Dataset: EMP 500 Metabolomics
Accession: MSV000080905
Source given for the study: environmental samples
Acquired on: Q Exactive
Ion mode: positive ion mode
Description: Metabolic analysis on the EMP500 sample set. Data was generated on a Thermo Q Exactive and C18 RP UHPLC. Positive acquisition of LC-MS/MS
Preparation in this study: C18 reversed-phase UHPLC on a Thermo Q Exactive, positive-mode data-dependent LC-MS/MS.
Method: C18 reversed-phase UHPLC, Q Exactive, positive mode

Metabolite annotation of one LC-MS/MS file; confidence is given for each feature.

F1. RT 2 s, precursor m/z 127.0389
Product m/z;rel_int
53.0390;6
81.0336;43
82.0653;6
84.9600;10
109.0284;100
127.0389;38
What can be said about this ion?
The ion is C6H7O3+.
Peak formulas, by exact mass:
- m/z 53.0390 C4H5+
- m/z 81.0336 C5H5O+
- m/z 109.0284 C6H5O2+
- m/z 127.0389 C6H7O3+ (precursor)

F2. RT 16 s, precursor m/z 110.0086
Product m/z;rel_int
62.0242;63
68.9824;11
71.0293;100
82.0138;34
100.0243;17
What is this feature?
Not annotated.

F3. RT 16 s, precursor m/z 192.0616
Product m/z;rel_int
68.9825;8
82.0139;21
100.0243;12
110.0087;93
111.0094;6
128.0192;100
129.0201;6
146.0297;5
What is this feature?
Unknown.

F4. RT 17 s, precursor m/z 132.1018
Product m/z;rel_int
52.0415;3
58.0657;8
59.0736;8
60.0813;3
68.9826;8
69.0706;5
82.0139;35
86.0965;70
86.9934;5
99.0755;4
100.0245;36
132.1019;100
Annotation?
C6H14NO2+; most likely C6H13NO2 as [M+H]+. No structure assigned. Class: Carboxylic acids and derivatives.
Ranked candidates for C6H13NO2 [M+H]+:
- Leucine, CC(C)CC(N)C(=O)O, p=0.34
- Isoleucine, CCC(C)C(N)C(=O)O, p=0.06
- 2-(propylamino)propanoic acid, CCCNC(C)C(=O)O, p=0.03
- Norleucine, CCCCC(N)C(=O)O, p=0.03
- none of these, p=0.54
Peak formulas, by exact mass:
- m/z 58.0657 C3H8N+
- m/z 60.0813 C3H10N+
- m/z 69.0706 C5H9+
- m/z 86.0965 C5H12N+
- m/z 132.1019 C6H14NO2+ (precursor)

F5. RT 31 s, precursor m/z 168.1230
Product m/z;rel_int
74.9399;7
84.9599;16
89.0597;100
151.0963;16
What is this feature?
The ion is C6H18NO4+.
Ranked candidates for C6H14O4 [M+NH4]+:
- Triethylene glycol, OCCOCCOCCO, p=0.41
- none of these, p=0.59
Peak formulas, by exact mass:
- m/z 89.0597 C4H9O2+
- m/z 151.0963 C6H15O4+

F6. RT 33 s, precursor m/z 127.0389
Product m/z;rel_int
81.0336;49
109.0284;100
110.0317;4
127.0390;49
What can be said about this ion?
The ion is C6H7O3+.
Peak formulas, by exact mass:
- m/z 81.0336 C5H5O+
- m/z 109.0284 C6H5O2+
- m/z 127.0390 C6H7O3+ (precursor)

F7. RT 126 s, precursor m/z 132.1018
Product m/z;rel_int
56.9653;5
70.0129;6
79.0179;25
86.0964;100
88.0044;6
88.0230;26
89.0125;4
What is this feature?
C6H14NO2+; most likely C6H13NO2 as [M+H]+. No structure assigned.
Ranked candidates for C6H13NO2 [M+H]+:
- Leucine, CC(C)CC(N)C(=O)O, p=0.33
- Isoleucine, CCC(C)C(N)C(=O)O, p=0.09
- none of these, p=0.58
Peak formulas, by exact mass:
- m/z 86.0964 C5H12N+

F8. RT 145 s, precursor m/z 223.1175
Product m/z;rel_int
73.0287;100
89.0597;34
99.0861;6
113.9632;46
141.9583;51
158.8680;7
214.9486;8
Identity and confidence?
C9H19O6+; most likely C9H18O6 as [M+H]+. No structure assigned.
Ranked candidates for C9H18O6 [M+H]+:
- 2-[2-[2-(2-hydroxyethoxy)ethoxy]ethoxy]ethyl formate, O=COCCOCCOCCOCCO, p=0.55
- none of these, p=0.45
Peak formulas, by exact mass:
- m/z 73.0287 C3H5O2+
- m/z 89.0597 C4H9O2+

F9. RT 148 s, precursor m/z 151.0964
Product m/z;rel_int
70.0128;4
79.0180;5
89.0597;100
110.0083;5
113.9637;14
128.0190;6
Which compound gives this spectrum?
C6H15O4+; most likely C6H14O4 as [M+H]+. No structure assigned.
Ranked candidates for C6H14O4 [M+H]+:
- Triethylene glycol, OCCOCCOCCO, p=0.40
- 1-[1-(1-hydroxyethoxy)ethoxy]ethanol, CC(O)OC(C)OC(C)O, p=0.04
- none of these, p=0.56
Peak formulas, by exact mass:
- m/z 89.0597 C4H9O2+

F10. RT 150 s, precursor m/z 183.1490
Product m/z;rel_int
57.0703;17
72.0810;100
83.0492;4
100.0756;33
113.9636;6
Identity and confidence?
The ion is C10H19N2O+.
Peak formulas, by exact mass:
- m/z 57.0703 C4H9+
- m/z 72.0810 C4H10N+
- m/z 83.0492 C5H7O+
- m/z 100.0756 C5H10NO+

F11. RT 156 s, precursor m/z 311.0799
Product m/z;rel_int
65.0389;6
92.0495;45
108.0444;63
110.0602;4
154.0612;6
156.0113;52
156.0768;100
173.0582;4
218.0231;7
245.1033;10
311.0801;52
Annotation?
Sulfadimethoxine, C12H14N4O4S, [M+H]+, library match (level 2). SMILES c1cc(N)ccc1S(=O)(=O)Nc1cc(OC)nc(OC)n1 The isomer Sulfadoxine (COc1ncnc(NS(=O)(=O)c2ccc(N)cc2)c1OC) fits about as well.
Peak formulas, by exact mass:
- m/z 65.0389 C5H5+
- m/z 92.0495 C6H6N+
- m/z 108.0444 C6H6NO+
- m/z 110.0602 C6H8NO+
- m/z 154.0612 C6H8N3O2+
- m/z 156.0113 C6H6NO2S+
- m/z 156.0768 C6H10N3O2+
- m/z 218.0231 C6H8N3O4S+
- m/z 245.1033 C12H13N4O2+
- m/z 311.0801 C12H15N4O4S+ (precursor)

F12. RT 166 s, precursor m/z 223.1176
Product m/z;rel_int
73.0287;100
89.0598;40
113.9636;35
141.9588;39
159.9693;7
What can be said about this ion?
C9H19O6+; most likely C9H18O6 as [M+H]+. No structure assigned. Class: Carboxylic acids and derivatives.
Ranked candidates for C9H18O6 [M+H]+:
- 2-[2-[2-(2-hydroxyethoxy)ethoxy]ethoxy]ethyl formate, O=COCCOCCOCCOCCO, p=0.55
- none of these, p=0.45
Peak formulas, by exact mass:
- m/z 73.0287 C3H5O2+
- m/z 89.0598 C4H9O2+

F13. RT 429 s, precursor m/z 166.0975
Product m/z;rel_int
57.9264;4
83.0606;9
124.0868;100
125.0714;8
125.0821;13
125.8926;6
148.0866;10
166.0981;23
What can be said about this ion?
C8H12N3O+; most likely C8H11N3O as [M+H]+. No structure assigned.
Ranked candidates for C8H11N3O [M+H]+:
- N-(2,5-dimethylpyrimidin-4-yl)acetamide, CC(=O)Nc1nc(C)ncc1C (in silico), p=0.09
- CC(=O)Nc1cnc(C)nc1C (in silico), p=0.04
- CC(=O)Nc1nc(C)cnc1C (in silico), p=0.04
- none of these, p=0.83
Peak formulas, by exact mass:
- m/z 83.0606 C4H7N2+
- m/z 124.0868 C6H10N3+
- m/z 125.0714 C6H9N2O+
- m/z 148.0866 C8H10N3+
- m/z 166.0981 C8H12N3O+ (precursor)

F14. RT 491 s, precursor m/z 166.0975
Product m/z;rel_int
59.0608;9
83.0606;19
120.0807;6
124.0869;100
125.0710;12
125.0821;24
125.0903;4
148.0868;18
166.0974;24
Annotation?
C8H12N3O+; most likely C8H11N3O as [M+H]+. No structure assigned.
Ranked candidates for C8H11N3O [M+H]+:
- N-(2,5-dimethylpyrimidin-4-yl)acetamide, CC(=O)Nc1nc(C)ncc1C (in silico), p=0.09
- CC(=O)Nc1cnc(C)nc1C (in silico), p=0.04
- CC(=O)Nc1nc(C)cnc1C (in silico), p=0.04
- none of these, p=0.83
Peak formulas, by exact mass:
- m/z 59.0608 C2H7N2+
- m/z 83.0606 C4H7N2+
- m/z 124.0869 C6H10N3+
- m/z 125.0710 C6H9N2O+
- m/z 148.0868 C8H10N3+
- m/z 166.0974 C8H12N3O+ (precursor)

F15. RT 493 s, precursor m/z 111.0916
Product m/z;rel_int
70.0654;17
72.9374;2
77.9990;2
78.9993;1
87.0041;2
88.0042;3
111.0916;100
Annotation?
The ion is C6H11N2+.
Peak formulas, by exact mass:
- m/z 70.0654 C4H8N+
- m/z 111.0916 C6H11N2+ (precursor)

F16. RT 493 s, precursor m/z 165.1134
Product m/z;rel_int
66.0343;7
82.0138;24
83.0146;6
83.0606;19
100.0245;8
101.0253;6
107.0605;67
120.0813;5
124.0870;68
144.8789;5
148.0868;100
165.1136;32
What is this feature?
The ion is C8H13N4+.
Peak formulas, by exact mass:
- m/z 66.0343 C4H4N+
- m/z 83.0606 C4H7N2+
- m/z 107.0605 C6H7N2+
- m/z 124.0870 C6H10N3+
- m/z 148.0868 C8H10N3+
- m/z 165.1136 C8H13N4+ (precursor)
